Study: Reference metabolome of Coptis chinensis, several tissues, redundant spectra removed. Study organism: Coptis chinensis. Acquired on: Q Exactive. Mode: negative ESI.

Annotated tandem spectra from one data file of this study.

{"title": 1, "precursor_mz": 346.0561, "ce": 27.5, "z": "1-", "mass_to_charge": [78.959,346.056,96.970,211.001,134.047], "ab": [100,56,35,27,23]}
Ion formula C10H13N5O7P-; adduct and structure open. (p = 1.00).
Annotated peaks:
  m/z 346.056 precursor
  m/z 211.001 C5H8O7P-
  m/z 134.047 C5H4N5-
  m/z 96.970 H2O4P-
  m/z 78.959 O3P-

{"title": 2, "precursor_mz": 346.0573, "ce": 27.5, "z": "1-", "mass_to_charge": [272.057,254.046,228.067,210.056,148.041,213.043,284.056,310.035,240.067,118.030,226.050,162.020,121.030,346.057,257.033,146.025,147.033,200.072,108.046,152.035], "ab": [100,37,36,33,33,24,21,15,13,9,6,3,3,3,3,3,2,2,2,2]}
Ion formula probably C16H12NO8-. (p = 0.84).
Annotated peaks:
  m/z 346.057 precursor
  m/z 284.056 C15H10NO5-
  m/z 272.057 C14H10NO5-
  m/z 254.046 C14H8NO4-
  m/z 240.067 C14H10NO3-
  m/z 228.067 C13H10NO3-
  m/z 213.043 C12H7NO3-•
  m/z 210.056 C13H8NO2-
  m/z 148.041 C8H6NO2-
  m/z 118.030 C7H4NO-

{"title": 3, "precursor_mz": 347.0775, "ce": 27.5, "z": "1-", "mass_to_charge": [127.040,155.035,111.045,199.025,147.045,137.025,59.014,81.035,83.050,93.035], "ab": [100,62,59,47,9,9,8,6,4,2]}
Ion C17H15O8-, likely [M-H]- of C17H16O8; structure open. (p = 0.98).
Annotated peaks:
  m/z 199.025 C8H7O6-
  m/z 155.035 C7H7O4-
  m/z 147.045 C9H7O2-
  m/z 137.025 C7H5O3-
  m/z 127.040 C6H7O3-
  m/z 111.045 C6H7O2-
  m/z 83.050 C5H7O-
  m/z 81.035 C5H5O-
  m/z 59.014 C2H3O2-

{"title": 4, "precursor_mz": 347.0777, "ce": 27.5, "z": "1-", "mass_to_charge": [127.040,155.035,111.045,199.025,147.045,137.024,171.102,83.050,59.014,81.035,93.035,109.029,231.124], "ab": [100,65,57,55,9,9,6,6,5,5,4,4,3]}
Ion C17H15O8-, likely [M-H]- of C17H16O8; structure open. (p = 0.98).
Annotated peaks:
  m/z 199.025 C8H7O6-
  m/z 155.035 C7H7O4-
  m/z 147.045 C9H7O2-
  m/z 137.024 C7H5O3-
  m/z 127.040 C6H7O3-
  m/z 111.045 C6H7O2-
  m/z 83.050 C5H7O-
  m/z 81.035 C5H5O-
  m/z 59.014 C2H3O2-

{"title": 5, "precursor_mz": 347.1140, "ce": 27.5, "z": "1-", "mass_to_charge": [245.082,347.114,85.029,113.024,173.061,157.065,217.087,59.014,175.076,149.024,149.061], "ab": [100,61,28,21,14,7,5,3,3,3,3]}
Ion C18H19O7-, likely [M-H]- of C18H20O7; structure open. (p = 0.72).
Annotated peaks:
  m/z 347.114 precursor
  m/z 245.082 C14H13O4-
  m/z 217.087 C13H13O3-
  m/z 173.061 C11H9O2-
  m/z 157.065 C11H9O-
  m/z 113.024 C5H5O3-
  m/z 85.029 C4H5O2-

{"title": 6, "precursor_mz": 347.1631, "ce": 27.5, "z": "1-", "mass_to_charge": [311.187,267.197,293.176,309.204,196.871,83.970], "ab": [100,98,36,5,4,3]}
Ion formula C17H28ClO5-; adduct and structure open. (p = 0.91).
Annotated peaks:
  m/z 311.187 C17H27O5-
  m/z 293.176 C17H25O4-
  m/z 267.197 C16H27O3-

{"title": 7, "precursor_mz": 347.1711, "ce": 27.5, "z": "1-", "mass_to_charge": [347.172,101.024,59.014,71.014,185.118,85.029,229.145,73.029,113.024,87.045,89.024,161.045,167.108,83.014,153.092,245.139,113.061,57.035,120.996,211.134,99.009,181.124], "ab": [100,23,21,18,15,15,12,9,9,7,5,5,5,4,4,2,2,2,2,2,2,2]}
Level 3: related to the [M-H]- ion of 2-[1-hydroxy-1-(4-methoxyphenyl)propan-2-yl]oxy-6-(hydroxymethyl)oxane-3,4,5-triol, COc1ccc(C(O)C(C)OC2OC(CO)C(O)C(O)C2O)cc1, with +H4 (+4.0313 Da). (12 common, 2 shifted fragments) Likely C16H28O8, observed as [M-H]-. Treat the relationship as a lead only.
Annotated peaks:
  m/z 347.172 precursor
  m/z 185.118 C10H17O3-
  m/z 161.045 C6H9O5-
  m/z 113.024 C5H5O3-
  m/z 101.024 C4H5O3-
  m/z 99.009 C4H3O3-
  m/z 89.024 C3H5O3-
  m/z 87.045 C4H7O2-
  m/z 85.029 C4H5O2-
  m/z 83.014 C4H3O2-
  m/z 73.029 C3H5O2-
  m/z 71.014 C3H3O2-
  m/z 59.014 C2H3O2-
  m/z 57.035 C3H5O-

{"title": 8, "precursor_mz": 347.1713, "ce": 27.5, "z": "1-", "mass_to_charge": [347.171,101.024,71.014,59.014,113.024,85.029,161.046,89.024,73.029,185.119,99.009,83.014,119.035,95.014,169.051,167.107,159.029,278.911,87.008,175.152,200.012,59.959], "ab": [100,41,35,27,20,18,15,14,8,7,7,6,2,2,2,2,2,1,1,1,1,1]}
Ion C16H27O8-, likely [M-H]- of C16H28O8; structure open. (p = 0.95).
Annotated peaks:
  m/z 347.171 precursor
  m/z 185.119 C10H17O3-
  m/z 169.051 C8H9O4-
  m/z 167.107 C10H15O2-
  m/z 161.046 C6H9O5-
  m/z 159.029 C6H7O5-
  m/z 119.035 C4H7O4-
  m/z 113.024 C5H5O3-
  m/z 101.024 C4H5O3-
  m/z 99.009 C4H3O3-
  m/z 95.014 C5H3O2-
  m/z 89.024 C3H5O3-
  m/z 85.029 C4H5O2-
  m/z 83.014 C4H3O2-
  m/z 73.029 C3H5O2-
  m/z 71.014 C3H3O2-
  m/z 59.014 C2H3O2-

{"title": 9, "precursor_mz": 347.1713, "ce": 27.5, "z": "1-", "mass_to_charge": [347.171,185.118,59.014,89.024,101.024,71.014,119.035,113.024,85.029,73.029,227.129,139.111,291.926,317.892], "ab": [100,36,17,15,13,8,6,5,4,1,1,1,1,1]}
Ion formula C16H27O8-; adduct and structure open. (p = 1.00).
Annotated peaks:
  m/z 347.171 precursor
  m/z 185.118 C10H17O3-
  m/z 119.035 C4H7O4-
  m/z 113.024 C5H5O3-
  m/z 101.024 C4H5O3-
  m/z 89.024 C3H5O3-
  m/z 85.029 C4H5O2-
  m/z 71.014 C3H3O2-
  m/z 59.014 C2H3O2-

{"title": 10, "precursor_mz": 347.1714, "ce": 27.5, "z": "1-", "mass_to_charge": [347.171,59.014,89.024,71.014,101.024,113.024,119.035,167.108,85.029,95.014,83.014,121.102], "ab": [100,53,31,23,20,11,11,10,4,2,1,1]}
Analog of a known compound (CC1=C(COC2OC(CO)C(O)C(O)C2O)C(C(CO)C(=O)O)CC1); mass difference -13.9793, +H2 -O. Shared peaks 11, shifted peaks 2. Likely C16H28O8, observed as [M-H]-. Suggests a carbonyl reduced to CH2.
Annotated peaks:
  m/z 347.171 precursor
  m/z 167.108 C10H15O2-
  m/z 119.035 C4H7O4-
  m/z 113.024 C5H5O3-
  m/z 101.024 C4H5O3-
  m/z 95.014 C5H3O2-
  m/z 89.024 C3H5O3-
  m/z 85.029 C4H5O2-
  m/z 83.014 C4H3O2-
  m/z 71.014 C3H3O2-
  m/z 59.014 C2H3O2-

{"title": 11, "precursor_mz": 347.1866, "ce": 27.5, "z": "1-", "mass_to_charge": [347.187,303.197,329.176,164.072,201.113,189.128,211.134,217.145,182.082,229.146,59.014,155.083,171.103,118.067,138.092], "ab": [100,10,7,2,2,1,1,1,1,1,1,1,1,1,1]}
Ion C20H27O5-, likely [M-H]- of C20H28O5; structure open. (p = 0.95).
Annotated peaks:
  m/z 347.187 precursor
  m/z 329.176 C20H25O4-
  m/z 303.197 C19H27O3-
  m/z 229.146 C12H21O4-
  m/z 217.145 C11H21O4-
  m/z 211.134 C12H19O3-
  m/z 201.113 C10H17O4-
  m/z 189.128 C13H17O-
  m/z 171.103 C9H15O3-
  m/z 59.014 C2H3O2-
Structure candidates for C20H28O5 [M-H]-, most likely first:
  Gibberellin A53, C=C1CC23CC1(O)CCC2C1(C)CCCC(C)(C(=O)O)C1C3C(=O)O: 29%
  CC1=CC(=O)C23CC1C(C)(CCCC(C)C(=O)O)C2CCC3C(=O)O: 11%
  other: 60%

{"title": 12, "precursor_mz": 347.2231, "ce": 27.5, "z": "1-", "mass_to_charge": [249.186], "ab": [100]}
Ion formula C21H31O4-; adduct and structure open. (p = 0.99).
Annotated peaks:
  m/z 249.186 C16H25O2-

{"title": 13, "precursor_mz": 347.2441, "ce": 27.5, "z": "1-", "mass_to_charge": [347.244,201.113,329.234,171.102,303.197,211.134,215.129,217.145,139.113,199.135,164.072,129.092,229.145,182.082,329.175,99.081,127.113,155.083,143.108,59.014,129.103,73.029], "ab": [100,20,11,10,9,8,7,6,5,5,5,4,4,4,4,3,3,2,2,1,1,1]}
Ion C18H35O6-, likely [M-H]- of C18H36O6; structure open. (p = 0.97).
Annotated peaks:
  m/z 347.244 precursor
  m/z 329.234 C18H33O5-
  m/z 229.145 C12H21O4-
  m/z 217.145 C11H21O4-
  m/z 215.129 C11H19O4-
  m/z 201.113 C10H17O4-
  m/z 199.135 C11H19O3-
  m/z 171.102 C9H15O3-
  m/z 143.108 C8H15O2-
  m/z 139.113 C9H15O-
  m/z 129.092 C7H13O2-
  m/z 127.113 C8H15O-
  m/z 99.081 C6H11O-
  m/z 73.029 C3H5O2-
  m/z 59.014 C2H3O2-
Structure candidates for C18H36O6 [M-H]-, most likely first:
  9,10,12,13-Tetrahydroxyoctadecanoic acid, CCCCCC(O)C(O)CC(O)C(O)CCCCCCCC(=O)O: 50%
  other: 50%

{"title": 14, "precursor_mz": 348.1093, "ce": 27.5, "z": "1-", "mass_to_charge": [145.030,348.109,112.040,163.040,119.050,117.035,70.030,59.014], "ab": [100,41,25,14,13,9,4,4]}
Ion C17H18NO7-, likely [M-H]- of C17H19NO7; structure open. (p = 0.88).
Annotated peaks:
  m/z 348.109 precursor
  m/z 163.040 C9H7O3-
  m/z 145.030 C9H5O2-
  m/z 119.050 C8H7O-
  m/z 117.035 C8H5O-
  m/z 112.040 C5H6NO2-

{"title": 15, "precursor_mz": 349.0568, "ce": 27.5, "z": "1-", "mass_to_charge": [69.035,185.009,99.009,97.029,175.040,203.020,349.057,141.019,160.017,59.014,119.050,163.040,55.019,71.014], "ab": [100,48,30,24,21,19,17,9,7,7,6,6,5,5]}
Ion formula C16H13O9-; adduct and structure open. (p = 0.99).
Annotated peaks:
  m/z 349.057 precursor
  m/z 203.020 C7H7O7-
  m/z 185.009 C7H5O6-
  m/z 175.040 C10H7O3-
  m/z 163.040 C9H7O3-
  m/z 141.019 C6H5O4-
  m/z 119.050 C8H7O-
  m/z 99.009 C4H3O3-
  m/z 97.029 C5H5O2-
  m/z 71.014 C3H3O2-
  m/z 69.035 C4H5O-
  m/z 59.014 C2H3O2-
  m/z 55.019 C3H3O-

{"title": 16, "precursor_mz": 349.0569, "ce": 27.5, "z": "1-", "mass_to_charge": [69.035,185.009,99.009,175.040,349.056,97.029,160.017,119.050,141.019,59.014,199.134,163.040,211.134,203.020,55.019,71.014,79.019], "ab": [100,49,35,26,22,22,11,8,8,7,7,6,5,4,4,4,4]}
Ion formula C16H13O9-; adduct and structure open. (p = 0.99).
Annotated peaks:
  m/z 349.056 precursor
  m/z 203.020 C7H7O7-
  m/z 185.009 C7H5O6-
  m/z 175.040 C10H7O3-
  m/z 163.040 C9H7O3-
  m/z 141.019 C6H5O4-
  m/z 119.050 C8H7O-
  m/z 99.009 C4H3O3-
  m/z 97.029 C5H5O2-
  m/z 69.035 C4H5O-
  m/z 59.014 C2H3O2-
  m/z 55.019 C3H3O-

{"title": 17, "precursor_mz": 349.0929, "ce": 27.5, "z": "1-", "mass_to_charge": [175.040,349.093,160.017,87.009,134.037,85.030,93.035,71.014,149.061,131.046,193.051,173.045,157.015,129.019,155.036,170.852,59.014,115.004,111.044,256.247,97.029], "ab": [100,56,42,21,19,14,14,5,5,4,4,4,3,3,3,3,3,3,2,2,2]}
Ion formula C17H17O8-; adduct and structure open. (p = 1.00).
Annotated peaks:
  m/z 349.093 precursor
  m/z 175.040 C10H7O3-
  m/z 149.061 C9H9O2-
  m/z 134.037 C8H6O2-•
  m/z 93.035 C6H5O-
  m/z 87.009 C3H3O3-
  m/z 85.030 C4H5O2-
  m/z 71.014 C3H3O2-

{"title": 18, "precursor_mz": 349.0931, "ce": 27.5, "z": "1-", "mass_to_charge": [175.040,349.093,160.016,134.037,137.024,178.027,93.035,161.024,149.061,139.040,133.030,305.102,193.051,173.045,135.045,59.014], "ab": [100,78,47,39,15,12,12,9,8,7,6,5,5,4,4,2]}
Ion formula C17H17O8-; adduct and structure open. (p = 1.00).
Annotated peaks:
  m/z 349.093 precursor
  m/z 305.102 C16H17O6-
  m/z 193.051 C10H9O4-
  m/z 178.027 C9H6O4-•
  m/z 175.040 C10H7O3-
  m/z 173.045 C7H9O5-
  m/z 161.024 C9H5O3-
  m/z 149.061 C9H9O2-
  m/z 139.040 C7H7O3-
  m/z 137.024 C7H5O3-
  m/z 135.045 C8H7O2-
  m/z 134.037 C8H6O2-•
  m/z 133.030 C8H5O2-
  m/z 93.035 C6H5O-

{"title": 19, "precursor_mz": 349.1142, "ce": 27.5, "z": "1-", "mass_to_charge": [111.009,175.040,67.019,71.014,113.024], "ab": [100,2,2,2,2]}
Ion formula probably C14H21O10-. (p = 0.83).
Annotated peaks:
  m/z 111.009 C5H3O3-

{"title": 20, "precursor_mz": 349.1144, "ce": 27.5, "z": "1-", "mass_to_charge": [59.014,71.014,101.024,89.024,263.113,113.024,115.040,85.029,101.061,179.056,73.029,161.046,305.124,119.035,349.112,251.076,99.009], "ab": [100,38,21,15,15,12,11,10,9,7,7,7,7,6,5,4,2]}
Ion C14H21O10-, likely [M-H]- of C14H22O10; structure open. (p = 0.98).
Annotated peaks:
  m/z 349.112 precursor
  m/z 305.124 C13H21O8-
  m/z 263.113 C11H19O7-
  m/z 179.056 C6H11O6-
  m/z 161.046 C6H9O5-
  m/z 119.035 C4H7O4-
  m/z 115.040 C5H7O3-
  m/z 113.024 C5H5O3-
  m/z 101.061 C5H9O2-
  m/z 101.024 C4H5O3-
  m/z 89.024 C3H5O3-
  m/z 85.029 C4H5O2-
  m/z 73.029 C3H5O2-
  m/z 71.014 C3H3O2-
  m/z 59.014 C2H3O2-
